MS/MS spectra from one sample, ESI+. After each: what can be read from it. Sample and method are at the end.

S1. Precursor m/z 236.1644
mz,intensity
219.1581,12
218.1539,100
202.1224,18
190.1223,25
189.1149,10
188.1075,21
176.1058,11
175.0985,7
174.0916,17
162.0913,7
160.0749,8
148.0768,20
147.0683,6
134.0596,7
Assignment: Ion C14H22NO2+, likely [M+H]+ of C14H21NO2; structure open. RT = 192 s.
Annotated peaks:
218.1539 C14H20NO+ (loss of H2O)
202.1224 C13H16NO+ (loss of CH6O)
190.1223 C12H16NO+ (loss of C2H6O)
189.1149 C12H15NO+•
188.1075 C12H14NO+ (loss of C2H8O)
174.0916 C11H12NO+ (loss of C3H10O)
162.0913 C10H12NO+ (loss of C4H10O)
134.0596 C8H8NO+

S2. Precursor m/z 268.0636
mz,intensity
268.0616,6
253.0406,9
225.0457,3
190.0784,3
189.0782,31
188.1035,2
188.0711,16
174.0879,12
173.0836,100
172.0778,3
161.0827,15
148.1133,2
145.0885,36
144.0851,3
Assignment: Formula only (level 4): C12H13NO4S, [M+H]+. RT = 200 s.
Annotated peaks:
268.0616 C12H14NO4S+ (precursor)
189.0782 C11H11NO2+•
188.0711 C11H10NO2+ (loss of CH4O2S)
173.0836 C11H11NO+•
161.0827 C10H11NO+•
145.0885 C10H11N+•

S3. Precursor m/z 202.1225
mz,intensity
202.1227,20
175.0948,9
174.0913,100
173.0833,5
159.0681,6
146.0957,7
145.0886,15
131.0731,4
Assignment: Composition C13H16NO+; not identified further. Class: Quinolines and derivatives. RT = 225 s.
Annotated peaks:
202.1227 C13H16NO+ (precursor)
174.0913 C11H12NO+ (loss of C2H4)
146.0957 C10H12N+ (loss of C3H4O)
145.0886 C10H11N+•

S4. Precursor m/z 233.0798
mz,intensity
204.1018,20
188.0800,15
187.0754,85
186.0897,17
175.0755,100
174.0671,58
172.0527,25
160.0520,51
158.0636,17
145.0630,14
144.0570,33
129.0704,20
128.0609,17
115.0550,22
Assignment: Ion C13H13O4+, likely [M+H]+ of C13H12O4; structure open. RT = 233 s.
Annotated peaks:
187.0754 C12H11O2+ (loss of CH2O2)
175.0755 C11H11O2+ (loss of C2H2O2)
174.0671 C11H10O2+•
172.0527 C11H8O2+•
160.0520 C10H8O2+•
144.0570 C10H8O+•
129.0704 C10H9+
115.0550 C9H7+

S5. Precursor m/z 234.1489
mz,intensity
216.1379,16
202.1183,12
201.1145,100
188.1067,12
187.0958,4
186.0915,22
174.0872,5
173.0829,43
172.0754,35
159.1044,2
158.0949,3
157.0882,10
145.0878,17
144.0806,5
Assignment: Composition C14H20NO2+; not identified further. Class: Indoles and derivatives. RT = 238 s.
Annotated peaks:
216.1379 C14H18NO+ (loss of H2O)
201.1145 C13H15NO+•
188.1067 C12H14NO+ (loss of C2H6O)
186.0915 C12H12NO+ (loss of C2H8O)
173.0829 C11H11NO+•
172.0754 C11H10NO+ (loss of C3H10O)
157.0882 C11H11N+•
145.0878 C10H11N+•
144.0806 C10H10N+ (loss of C4H10O2)

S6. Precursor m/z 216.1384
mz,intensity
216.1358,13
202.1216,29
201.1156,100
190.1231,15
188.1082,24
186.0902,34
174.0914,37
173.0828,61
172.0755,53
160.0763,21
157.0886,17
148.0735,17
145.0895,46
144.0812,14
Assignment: Composition C14H18NO+; not identified further. RT = 240 s.
Annotated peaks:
216.1358 C14H18NO+ (precursor)
201.1156 C13H15NO+•
190.1231 C12H16NO+ (loss of C2H2)
174.0914 C11H12NO+ (loss of C3H6)
173.0828 C11H11NO+•
172.0755 C11H10NO+ (loss of C3H8)
160.0763 C10H10NO+ (loss of C4H8)
157.0886 C11H11N+•
145.0895 C10H11N+•
144.0812 C10H10N+ (loss of C4H8O)

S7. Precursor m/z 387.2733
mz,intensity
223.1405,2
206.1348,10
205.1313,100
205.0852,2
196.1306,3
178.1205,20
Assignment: Composition C20H36N4NaO2+; not identified further. RT = 248 s.
Annotated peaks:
205.1313 C10H18N2NaO+
178.1205 C9H17NNaO+

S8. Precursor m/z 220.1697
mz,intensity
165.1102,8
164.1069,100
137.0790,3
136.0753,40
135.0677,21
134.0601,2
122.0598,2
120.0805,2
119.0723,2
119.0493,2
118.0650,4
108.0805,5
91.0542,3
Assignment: C14H21NO, seen as [M+H]+. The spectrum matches 6-Ethoxy-2,3,4-trimethyl-1,2,3,4-tetrahydroquinoline, CCOc1ccc2c(c1)C(C)CC(C)(C)N2 (MSI level 2). RT = 251 s.
Annotated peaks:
164.1069 C10H14NO+ (loss of C4H8)
136.0753 C8H10NO+ (loss of C6H12)
135.0677 C8H9NO+•
134.0601 C8H8NO+ (loss of C6H14)
122.0598 C7H8NO+ (loss of C7H14)
120.0805 C8H10N+
119.0493 C8H7O+
118.0650 C8H8N+
108.0805 C7H10N+
91.0542 C7H7+ benzyl/tropylium

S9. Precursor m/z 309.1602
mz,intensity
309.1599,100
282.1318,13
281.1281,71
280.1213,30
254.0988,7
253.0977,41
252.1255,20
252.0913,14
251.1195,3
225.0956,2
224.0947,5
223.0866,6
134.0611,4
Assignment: Ion C19H21N2O2+, likely [M+H]+ of C19H20N2O2; structure open. RT = 298 s.
Annotated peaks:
309.1599 C19H21N2O2+ (precursor)
281.1281 C17H17N2O2+ (loss of C2H4)
280.1213 C17H16N2O2+•
253.0977 C15H13N2O2+ (loss of C4H8)
252.1255 C16H16N2O+•
223.0866 C14H11N2O+ (loss of C5H10O)

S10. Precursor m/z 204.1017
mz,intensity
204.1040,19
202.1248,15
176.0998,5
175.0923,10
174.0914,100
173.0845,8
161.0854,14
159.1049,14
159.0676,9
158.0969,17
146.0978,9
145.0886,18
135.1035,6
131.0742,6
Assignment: Composition C12H14NO2+; not identified further. RT = 317 s.
Annotated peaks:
204.1040 C12H14NO2+ (precursor)
174.0914 C11H12NO+ (loss of CH2O)
159.1049 C11H13N+•
158.0969 C11H12N+ (loss of CH2O2)
145.0886 C10H11N+•
Ranked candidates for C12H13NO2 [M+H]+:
8-methoxy-1,3,4,5-tetrahydropyrano[4,3-b]indole, COc1ccc2[nH]c3c(c2c1)COCC3, p=0.12
6-methoxy-1,3,4,9-tetrahydropyrano[3,4-b]indole, COc1ccc2[nH]c3c(c2c1)CCOC3, p=0.07
not listed, p=0.81

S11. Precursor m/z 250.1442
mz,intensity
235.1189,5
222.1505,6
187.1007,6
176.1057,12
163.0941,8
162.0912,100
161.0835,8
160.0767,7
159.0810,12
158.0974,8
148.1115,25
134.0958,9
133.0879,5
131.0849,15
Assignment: Composition C14H20NO3+; not identified further. RT = 326 s.
Annotated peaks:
162.0912 C10H12NO+ (loss of C4H8O2)
159.0810 C11H11O+ (loss of C3H9NO2)
158.0974 C11H12N+ (loss of C3H8O3)
148.1115 C10H14N+
134.0958 C9H12N+
131.0849 C10H11+

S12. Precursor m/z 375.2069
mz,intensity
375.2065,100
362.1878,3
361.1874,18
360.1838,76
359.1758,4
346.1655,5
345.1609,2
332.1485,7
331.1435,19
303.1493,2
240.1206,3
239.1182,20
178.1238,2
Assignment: Ion C24H27N2O2+, likely [M+H]+ of C24H26N2O2; structure open. RT = 331 s.
Annotated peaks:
375.2065 C24H27N2O2+ (precursor)
360.1838 C23H24N2O2+•
359.1758 C23H23N2O2+ (loss of CH4)
331.1435 C21H19N2O2+ (loss of C3H8)
239.1182 C15H15N2O+

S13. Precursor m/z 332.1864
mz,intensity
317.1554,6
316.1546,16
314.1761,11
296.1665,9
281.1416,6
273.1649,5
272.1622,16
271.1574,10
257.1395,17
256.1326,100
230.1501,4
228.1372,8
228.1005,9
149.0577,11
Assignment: Composition C19H26NO4+; not identified further. RT = 343 s.
Annotated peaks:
316.1546 C18H22NO4+ (loss of CH4)
314.1761 C19H24NO3+ (loss of H2O)
256.1326 C16H18NO2+ (loss of C3H8O2)

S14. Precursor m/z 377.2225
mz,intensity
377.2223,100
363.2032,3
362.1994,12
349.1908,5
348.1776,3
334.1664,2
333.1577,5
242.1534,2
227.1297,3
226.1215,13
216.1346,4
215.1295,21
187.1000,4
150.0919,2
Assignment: Composition C24H29N2O2+; not identified further. RT = 364 s.
Annotated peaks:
377.2223 C24H29N2O2+ (precursor)
362.1994 C23H26N2O2+•
349.1908 C22H25N2O2+ (loss of C2H4)
242.1534 C16H20NO+
227.1297 C15H17NO+•
215.1295 C14H17NO+•
187.1000 C12H13NO+•
150.0919 C9H12NO+

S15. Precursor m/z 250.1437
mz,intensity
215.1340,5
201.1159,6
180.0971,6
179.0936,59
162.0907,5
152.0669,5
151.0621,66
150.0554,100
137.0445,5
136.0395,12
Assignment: Precursor ion composition C14H20NO3+; no structure assigned. RT = 373 s.
Annotated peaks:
179.0936 C10H13NO2+•
162.0907 C10H12NO+ (loss of C4H8O2)
151.0621 C8H9NO2+•
150.0554 C8H8NO2+
136.0395 C7H6NO2+

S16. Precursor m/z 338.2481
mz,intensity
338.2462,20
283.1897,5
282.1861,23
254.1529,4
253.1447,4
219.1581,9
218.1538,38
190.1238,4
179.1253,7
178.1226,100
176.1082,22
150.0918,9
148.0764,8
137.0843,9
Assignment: Ion C23H32NO+, likely [M+H]+ of C23H31NO; structure open. RT = 377 s.
Annotated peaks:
338.2462 C23H32NO+ (precursor)
282.1861 C19H24NO+ (loss of C4H8)
218.1538 C14H20NO+
178.1226 C11H16NO+
150.0918 C9H12NO+
148.0764 C9H10NO+

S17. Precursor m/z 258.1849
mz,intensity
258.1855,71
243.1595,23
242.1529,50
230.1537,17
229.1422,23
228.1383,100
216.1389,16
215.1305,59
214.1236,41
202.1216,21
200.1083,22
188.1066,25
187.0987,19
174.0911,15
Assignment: Composition C17H24NO+; not identified further. RT = 446 s.
Annotated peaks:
258.1855 C17H24NO+ (precursor)
242.1529 C16H20NO+ (loss of CH4)
230.1537 C15H20NO+ (loss of C2H4)
228.1383 C15H18NO+ (loss of C2H6)
216.1389 C14H18NO+ (loss of C3H6)
215.1305 C14H17NO+•
202.1216 C13H16NO+ (loss of C4H8)
188.1066 C12H14NO+ (loss of C5H10)
187.0987 C12H13NO+•
174.0911 C11H12NO+ (loss of C6H12)

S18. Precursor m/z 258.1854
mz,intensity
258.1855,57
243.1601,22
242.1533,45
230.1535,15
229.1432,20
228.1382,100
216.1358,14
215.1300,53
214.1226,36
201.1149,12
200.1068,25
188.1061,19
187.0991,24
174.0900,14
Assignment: Composition C17H24NO+; not identified further. RT = 450 s.
Annotated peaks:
258.1855 C17H24NO+ (precursor)
242.1533 C16H20NO+ (loss of CH4)
230.1535 C15H20NO+ (loss of C2H4)
228.1382 C15H18NO+ (loss of C2H6)
215.1300 C14H17NO+•
214.1226 C14H16NO+ (loss of C3H8)
201.1149 C13H15NO+•
200.1068 C13H14NO+ (loss of C4H10)
188.1061 C12H14NO+ (loss of C5H10)
187.0991 C12H13NO+•

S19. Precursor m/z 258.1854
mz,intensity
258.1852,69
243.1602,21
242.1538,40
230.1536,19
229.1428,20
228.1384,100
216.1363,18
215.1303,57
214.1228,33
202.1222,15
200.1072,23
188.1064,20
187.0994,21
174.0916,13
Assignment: Composition C17H24NO+; not identified further. RT = 452 s.
Annotated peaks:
258.1852 C17H24NO+ (precursor)
242.1538 C16H20NO+ (loss of CH4)
230.1536 C15H20NO+ (loss of C2H4)
228.1384 C15H18NO+ (loss of C2H6)
215.1303 C14H17NO+•
214.1228 C14H16NO+ (loss of C3H8)
202.1222 C13H16NO+ (loss of C4H8)
200.1072 C13H14NO+ (loss of C4H10)
188.1064 C12H14NO+ (loss of C5H10)
187.0994 C12H13NO+•
174.0916 C11H12NO+ (loss of C6H12)

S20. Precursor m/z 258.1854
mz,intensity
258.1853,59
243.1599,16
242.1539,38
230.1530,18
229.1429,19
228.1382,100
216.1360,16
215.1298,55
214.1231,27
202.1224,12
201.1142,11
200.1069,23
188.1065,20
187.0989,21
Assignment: Composition C17H24NO+; not identified further. RT = 454 s.
Annotated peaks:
258.1853 C17H24NO+ (precursor)
242.1539 C16H20NO+ (loss of CH4)
230.1530 C15H20NO+ (loss of C2H4)
228.1382 C15H18NO+ (loss of C2H6)
215.1298 C14H17NO+•
214.1231 C14H16NO+ (loss of C3H8)
202.1224 C13H16NO+ (loss of C4H8)
201.1142 C13H15NO+•
200.1069 C13H14NO+ (loss of C4H10)
188.1065 C12H14NO+ (loss of C5H10)
187.0989 C12H13NO+•

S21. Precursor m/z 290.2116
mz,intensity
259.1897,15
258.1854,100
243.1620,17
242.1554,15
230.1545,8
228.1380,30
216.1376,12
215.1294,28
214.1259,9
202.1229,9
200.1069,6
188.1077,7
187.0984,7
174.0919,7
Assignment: Ion C18H28NO2+, likely [M+H]+ of C18H27NO2; structure open. RT = 457 s.
Annotated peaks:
258.1854 C17H24NO+ (loss of CH4O)
243.1620 C16H21NO+•
230.1545 C15H20NO+ (loss of C3H8O)
228.1380 C15H18NO+ (loss of C3H10O)
216.1376 C14H18NO+ (loss of C4H10O)
202.1229 C13H16NO+ (loss of C5H12O)
188.1077 C12H14NO+
174.0919 C11H12NO+

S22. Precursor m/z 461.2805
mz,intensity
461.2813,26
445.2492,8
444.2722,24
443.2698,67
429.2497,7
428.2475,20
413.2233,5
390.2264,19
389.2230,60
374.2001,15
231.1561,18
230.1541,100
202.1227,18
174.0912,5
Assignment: Ion C29H37N2O3+, likely [M+H]+ of C29H36N2O3; structure open. RT = 490 s.
Annotated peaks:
461.2813 C29H37N2O3+ (precursor)
445.2492 C28H33N2O3+ (loss of CH4)
443.2698 C29H35N2O2+ (loss of H2O)
428.2475 C28H32N2O2+•
413.2233 C27H29N2O2+ (loss of C2H8O)
389.2230 C25H29N2O2+ (loss of C4H8O)
374.2001 C24H26N2O2+•
230.1541 C15H20NO+
202.1227 C13H16NO+
174.0912 C11H12NO+

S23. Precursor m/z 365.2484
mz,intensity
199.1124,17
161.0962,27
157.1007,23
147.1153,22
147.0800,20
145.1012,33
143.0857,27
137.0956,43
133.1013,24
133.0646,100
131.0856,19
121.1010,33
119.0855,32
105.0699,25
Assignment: Ion C25H33O2+, likely [M+H]+ of C25H32O2; structure open. Class: Prenol lipids. RT = 494 s.
Annotated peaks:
199.1124 C14H15O+
161.0962 C11H13O+
157.1007 C12H13+
147.0800 C10H11O+
145.1012 C11H13+
143.0857 C11H11+
137.0956 C9H13O+
133.1013 C10H13+
133.0646 C9H9O+
131.0856 C10H11+
121.1010 C9H13+
119.0855 C9H11+
105.0699 C8H9+
Ranked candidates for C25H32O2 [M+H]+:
CC(C=O)=CC=CC=C(C)C=CC=C(C)C=CC1=C(C)C(=O)CCC1(C)C (in silico), p=0.09
CC(C=CC1=C(O)CCCC1(C)C)=CC=CC(C)=Cc1ccc(O)c(C)c1, p=0.04
not listed, p=0.87

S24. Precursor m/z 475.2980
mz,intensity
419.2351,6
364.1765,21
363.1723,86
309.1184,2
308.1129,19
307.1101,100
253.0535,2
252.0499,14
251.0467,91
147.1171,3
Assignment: Ion C28H44O4P+, likely [M+H]+ of C28H43O4P; structure open. Class: Organic phosphoric acids and derivatives. RT = 496 s.
Annotated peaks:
419.2351 C24H36O4P+ (loss of C4H8)
363.1723 C20H28O4P+
307.1101 C16H20O4P+
251.0467 C12H12O4P+
Ranked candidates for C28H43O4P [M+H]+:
bis(2,4-ditert-butylphenyl) hydrogen phosphate, CC(C)(C)c1ccc(OP(=O)(O)Oc2ccc(C(C)(C)C)cc2C(C)(C)C)c(C(C)(C)C)c1, p=0.30
bis(2,6-ditert-butylphenyl) hydrogen phosphate, CC(C)(C)c1cccc(C(C)(C)C)c1OP(=O)(O)Oc1c(C(C)(C)C)cccc1C(C)(C)C, p=0.07
CC(C)(C)CC(C)(C)c1ccc(OP(=O)(O)Oc2ccc(C(C)(C)CC(C)(C)C)cc2)cc1, p=0.04
bis(3,5-ditert-butylphenyl) hydrogen phosphate, CC(C)(C)c1cc(OP(=O)(O)Oc2cc(C(C)(C)C)cc(C(C)(C)C)c2)cc(C(C)(C)C)c1, p=0.03
not listed, p=0.56

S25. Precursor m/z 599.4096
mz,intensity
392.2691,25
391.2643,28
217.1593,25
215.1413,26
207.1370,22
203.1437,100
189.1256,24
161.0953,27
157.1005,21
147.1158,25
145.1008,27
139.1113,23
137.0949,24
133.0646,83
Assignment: Composition C40H55O4+; not identified further. Class: Prenol lipids. RT = 518 s.
Annotated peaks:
391.2643 C27H35O2+
217.1593 C15H21O+
207.1370 C13H19O2+
203.1437 C14H19O+
161.0953 C11H13O+
157.1005 C12H13+
145.1008 C11H13+
139.1113 C9H15O+
133.0646 C9H9O+

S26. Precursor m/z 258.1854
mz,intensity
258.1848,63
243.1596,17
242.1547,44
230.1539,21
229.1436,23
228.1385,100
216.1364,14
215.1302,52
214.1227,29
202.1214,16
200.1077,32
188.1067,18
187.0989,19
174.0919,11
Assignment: Composition C17H24NO+; not identified further. RT = 577 s.
Annotated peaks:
258.1848 C17H24NO+ (precursor)
242.1547 C16H20NO+ (loss of CH4)
230.1539 C15H20NO+ (loss of C2H4)
228.1385 C15H18NO+ (loss of C2H6)
215.1302 C14H17NO+•
214.1227 C14H16NO+ (loss of C3H8)
200.1077 C13H14NO+ (loss of C4H10)
188.1067 C12H14NO+ (loss of C5H10)
187.0989 C12H13NO+•
174.0919 C11H12NO+ (loss of C6H12)

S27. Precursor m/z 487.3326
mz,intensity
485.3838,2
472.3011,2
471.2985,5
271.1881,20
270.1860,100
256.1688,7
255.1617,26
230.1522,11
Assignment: Unknown. RT = 578 s

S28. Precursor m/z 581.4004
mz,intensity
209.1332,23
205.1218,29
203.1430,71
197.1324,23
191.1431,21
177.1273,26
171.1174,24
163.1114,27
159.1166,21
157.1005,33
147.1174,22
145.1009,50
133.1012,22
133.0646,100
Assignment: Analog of Canthaxanthin (Euglenanone) (CC(C=CC=C(C)C=CC1=C(C)C(=O)CCC1(C)C)=CC=CC=C(C)C=CC=C(C)C=CC1=C(C)C(=O)CCC1(C)C); mass difference +15.9949, +O. So [M+H]+ of C40H52O3. The formula is firmer than the structure. RT = 608 s.
Annotated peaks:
209.1332 C16H17+
203.1430 C14H19O+
197.1324 C15H17+
191.1431 C13H19O+
171.1174 C13H15+
163.1114 C11H15O+
159.1166 C12H15+
157.1005 C12H13+
147.1174 C11H15+
145.1009 C11H13+
133.1012 C10H13+
133.0646 C9H9O+

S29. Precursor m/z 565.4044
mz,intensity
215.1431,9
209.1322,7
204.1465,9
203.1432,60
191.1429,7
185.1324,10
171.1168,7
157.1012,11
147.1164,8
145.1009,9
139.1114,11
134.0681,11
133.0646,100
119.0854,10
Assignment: [M+H]+, C40H52O2, CC(C=CC=C(C)C=CC1=C(C)C(=O)CCC1(C)C)=CC=CC=C(C)C=CC=C(C)C=CC1=C(C)C(=O)CCC1(C)C, Canthaxanthin (Euglenanone) [level 2]. (Lipids and lipid-like molecules / Prenol lipids). RT = 615 s.
Annotated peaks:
215.1431 C15H19O+
209.1322 C16H17+
203.1432 C14H19O+
191.1429 C13H19O+
185.1324 C14H17+
171.1168 C13H15+
157.1012 C12H13+
147.1164 C11H15+
145.1009 C11H13+
139.1114 C9H15O+
133.0646 C9H9O+
119.0854 C9H11+

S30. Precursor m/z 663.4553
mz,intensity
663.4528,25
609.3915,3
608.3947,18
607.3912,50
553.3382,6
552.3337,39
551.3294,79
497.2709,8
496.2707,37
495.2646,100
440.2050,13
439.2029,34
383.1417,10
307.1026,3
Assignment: [M+H]+, C42H63O4P, CC(C)(C)c1ccc(OP(=O)(Oc2ccc(C(C)(C)C)cc2C(C)(C)C)Oc2ccc(C(C)(C)C)cc2C(C)(C)C)c(C(C)(C)C)c1, Tris(2,4-di-tert-butylphenyl)phosphate [level 2]. Belongs to Organic phosphoric acids and derivatives. RT = 708 s.
Annotated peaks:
663.4528 C42H64O4P+ (precursor)
607.3912 C38H56O4P+ (loss of C4H8)
551.3294 C34H48O4P+
495.2646 C30H40O4P+
439.2029 C26H32O4P+
383.1417 C22H24O4P+

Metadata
Source given for the study: food metagenome
Acquired on: maXis
Preparation in this study: Standard ethanol extraction of liquid foods; C18 reversed-phase UHPLC on a Bruker maXis Impact, positive polarity data-dependent MS/MS.
Study design: Untargeted LC-MS/MS metabolomics of non-fermented liquid foods and beverages such as sauces, juices, milks and sodas, from the Global FoodOmics project. Samples are ethanol extracts of diverse food items, with blanks and a standard mix as controls.
Sample metadata: extract: ethanol; method: C18 RP-UHPLC, positive mode, maXis Impact
Data set: GFOP - Food - Plate8 normalLQ
Tags: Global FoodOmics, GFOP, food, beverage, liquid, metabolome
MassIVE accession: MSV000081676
